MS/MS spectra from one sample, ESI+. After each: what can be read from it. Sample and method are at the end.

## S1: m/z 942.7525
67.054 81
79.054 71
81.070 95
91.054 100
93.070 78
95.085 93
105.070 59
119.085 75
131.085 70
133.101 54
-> Ion formula C61H100NO6+; adduct and structure open. CE 27.5.

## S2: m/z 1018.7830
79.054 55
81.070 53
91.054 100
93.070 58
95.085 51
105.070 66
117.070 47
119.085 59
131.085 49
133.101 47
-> Ion C67H104NO6+, likely [M+NH4]+ of C67H100O6; structure open. Likely class: Glycerolipids. CE 27.5.

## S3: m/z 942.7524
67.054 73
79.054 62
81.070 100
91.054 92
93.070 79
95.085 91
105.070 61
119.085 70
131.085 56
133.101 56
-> Ion C61H100NO6+, likely [M+NH4]+ of C61H96O6; structure open. Likely class: Glycerolipids. CE 27.5.

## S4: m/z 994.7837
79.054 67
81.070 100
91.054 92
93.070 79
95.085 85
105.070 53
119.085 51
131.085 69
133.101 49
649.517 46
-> Peaks explained: 131.085 C10H11+, 95.085 C7H11+, 93.070 C7H9+, 91.054 C7H7+, 81.070 C6H9+, 79.054 C6H7+. Ion formula probably C65H104NO6+. CE 27.5.

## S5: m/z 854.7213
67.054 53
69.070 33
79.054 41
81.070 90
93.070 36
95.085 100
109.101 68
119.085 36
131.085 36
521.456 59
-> Ion formula probably C54H96NO6+. CE 27.5.

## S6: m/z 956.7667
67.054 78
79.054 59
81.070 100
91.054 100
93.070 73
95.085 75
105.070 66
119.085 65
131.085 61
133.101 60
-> Fragment formulas: 91.054 C7H7+, 81.070 C6H9+, 67.054 C5H7+. Ion C62H102NO6+, likely [M+NH4]+ of C62H98O6; structure open. Likely class: Glycerolipids. CE 27.5.

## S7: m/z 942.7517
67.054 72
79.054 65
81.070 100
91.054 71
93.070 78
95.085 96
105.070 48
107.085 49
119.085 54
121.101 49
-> Ion C61H100NO6+, likely [M+NH4]+ of C61H96O6; structure open. CE 27.5.

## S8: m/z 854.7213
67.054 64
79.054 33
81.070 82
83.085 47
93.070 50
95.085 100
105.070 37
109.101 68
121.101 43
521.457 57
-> Ion formula C54H96NO6+; adduct and structure open. Likely class: Glycerolipids. CE 27.5.

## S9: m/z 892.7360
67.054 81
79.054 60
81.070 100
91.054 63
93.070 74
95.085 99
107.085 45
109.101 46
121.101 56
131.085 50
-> Main product ions: 95.085 C7H11+, 93.070 C7H9+, 91.054 C7H7+, 81.070 C6H9+, 79.054 C6H7+, 67.054 C5H7+. Ion C57H98NO6+, likely [M+NH4]+ of C57H94O6; structure open. CE 27.5.

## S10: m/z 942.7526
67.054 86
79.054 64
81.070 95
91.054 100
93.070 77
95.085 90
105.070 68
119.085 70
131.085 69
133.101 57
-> Assigned ions: 95.085 C7H11+, 91.054 C7H7+, 81.070 C6H9+, 67.054 C5H7+. Ion C61H100NO6+, likely [M+NH4]+ of C61H96O6; structure open. Likely class: Glycerolipids. CE 27.5.

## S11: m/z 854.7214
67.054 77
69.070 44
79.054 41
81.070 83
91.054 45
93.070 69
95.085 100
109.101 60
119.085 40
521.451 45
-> Fragment formulas: 95.085 C7H11+, 81.070 C6H9+. Ion formula probably C54H96NO6+. CE 27.5.

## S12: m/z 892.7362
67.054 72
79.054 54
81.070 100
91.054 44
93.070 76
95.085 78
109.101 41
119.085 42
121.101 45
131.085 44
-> Ion C57H98NO6+, likely [M+NH4]+ of C57H94O6; structure open. Likely class: Glycerolipids. CE 27.5.

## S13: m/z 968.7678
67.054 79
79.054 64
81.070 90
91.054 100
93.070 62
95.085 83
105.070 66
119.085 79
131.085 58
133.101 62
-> Lipid: TG 60:12 (C63H98O6, [M+NH4]+). CE 27.5.

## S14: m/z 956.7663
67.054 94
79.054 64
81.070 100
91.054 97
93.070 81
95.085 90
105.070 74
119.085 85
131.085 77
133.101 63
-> Fragments: 91.054 C7H7+, 81.070 C6H9+. Ion C62H102NO6+, likely [M+NH4]+ of C62H98O6; structure open. CE 27.5.

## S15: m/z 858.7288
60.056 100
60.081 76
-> Not annotated. CE 27.5.

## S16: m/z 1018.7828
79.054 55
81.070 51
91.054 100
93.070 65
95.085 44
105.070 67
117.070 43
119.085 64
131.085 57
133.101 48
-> Ion C67H104NO6+, likely [M+NH4]+ of C67H100O6; structure open. CE 27.5.

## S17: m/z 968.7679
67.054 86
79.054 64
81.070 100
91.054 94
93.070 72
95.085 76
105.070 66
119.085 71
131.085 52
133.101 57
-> Main product ions: 91.054 C7H7+, 81.070 C6H9+. [M+NH4]+ of TG 60:12, C63H98O6 (rule-based lipid annotation). Only the total of carbons and double bonds is known. CE 27.5.

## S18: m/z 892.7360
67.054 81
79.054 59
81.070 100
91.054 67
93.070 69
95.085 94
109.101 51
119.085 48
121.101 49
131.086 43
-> Fragments: 95.085 C7H11+, 93.070 C7H9+, 81.070 C6H9+, 67.054 C5H7+. Ion C57H98NO6+, likely [M+NH4]+ of C57H94O6; structure open. CE 27.5.

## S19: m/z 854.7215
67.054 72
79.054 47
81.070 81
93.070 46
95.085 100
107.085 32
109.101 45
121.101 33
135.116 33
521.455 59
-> Fragment formulas: 521.455 C33H61O4+, 95.085 C7H11+, 93.070 C7H9+, 81.070 C6H9+, 79.054 C6H7+, 67.054 C5H7+. Ion formula probably C54H96NO6+. CE 27.5.

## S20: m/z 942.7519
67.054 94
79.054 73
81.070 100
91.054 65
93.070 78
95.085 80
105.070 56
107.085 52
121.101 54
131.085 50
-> Ion C61H100NO6+, likely [M+NH4]+ of C61H96O6; structure open. CE 27.5.

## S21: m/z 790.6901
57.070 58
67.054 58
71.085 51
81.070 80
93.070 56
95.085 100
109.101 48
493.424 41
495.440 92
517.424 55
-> Peaks explained: 495.440 C31H59O4+, 95.085 C7H11+. Lipid: TG 46:3 (C49H88O6, [M+NH4]+). CE 27.5.

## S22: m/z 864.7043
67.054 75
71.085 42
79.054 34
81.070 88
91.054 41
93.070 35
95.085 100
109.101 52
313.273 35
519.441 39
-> Assigned ions: 109.101 C8H13+, 95.085 C7H11+, 81.070 C6H9+, 67.054 C5H7+. Ion formula C55H94NO6+; adduct and structure open. CE 27.5.

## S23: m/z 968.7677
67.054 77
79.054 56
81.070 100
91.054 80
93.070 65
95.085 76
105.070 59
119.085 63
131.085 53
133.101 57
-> Fragments: 91.054 C7H7+, 81.070 C6H9+, 67.054 C5H7+. Lipid: TG 60:12 (C63H98O6, [M+NH4]+). Sum composition; the individual chains are not resolved. CE 27.5.

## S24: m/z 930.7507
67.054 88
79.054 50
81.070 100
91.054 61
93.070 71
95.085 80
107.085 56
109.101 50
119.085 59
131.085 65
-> Main product ions: 131.085 C10H11+, 95.085 C7H11+, 93.070 C7H9+, 91.054 C7H7+, 81.070 C6H9+, 67.054 C5H7+. Ion formula C60H100NO6+; adduct and structure open. CE 27.5.

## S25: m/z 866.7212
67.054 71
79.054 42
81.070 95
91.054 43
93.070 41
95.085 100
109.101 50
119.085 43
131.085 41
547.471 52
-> Ion formula probably C55H96NO6+. CE 27.5.

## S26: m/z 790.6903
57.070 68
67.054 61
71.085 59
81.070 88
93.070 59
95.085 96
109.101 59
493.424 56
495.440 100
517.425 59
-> [M+NH4]+ of TG 46:3, C49H88O6 (rule-based lipid annotation). Only the total of carbons and double bonds is known. CE 27.5.

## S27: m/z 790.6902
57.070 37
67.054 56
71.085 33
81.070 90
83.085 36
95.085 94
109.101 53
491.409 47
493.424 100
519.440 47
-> Fragment formulas: 493.424 C31H57O4+, 95.085 C7H11+, 81.070 C6H9+, 67.054 C5H7+. [M+NH4]+ of TG 46:3, C49H88O6 (rule-based lipid annotation). CE 27.5.

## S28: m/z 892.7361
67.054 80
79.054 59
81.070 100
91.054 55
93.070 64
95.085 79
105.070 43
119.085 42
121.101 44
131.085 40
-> Ion C57H98NO6+, likely [M+NH4]+ of C57H94O6; structure open. Likely class: Glycerolipids. CE 27.5.

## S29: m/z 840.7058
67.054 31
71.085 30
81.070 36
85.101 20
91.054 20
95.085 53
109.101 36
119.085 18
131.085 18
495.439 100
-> Ion C53H94NO6+, likely [M+NH4]+ of C53H90O6; structure open. CE 27.5.

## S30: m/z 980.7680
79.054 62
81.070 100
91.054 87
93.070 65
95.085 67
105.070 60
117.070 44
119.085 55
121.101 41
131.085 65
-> Ion C64H102NO6+, likely [M+NH4]+ of C64H98O6; structure open. CE 27.5.
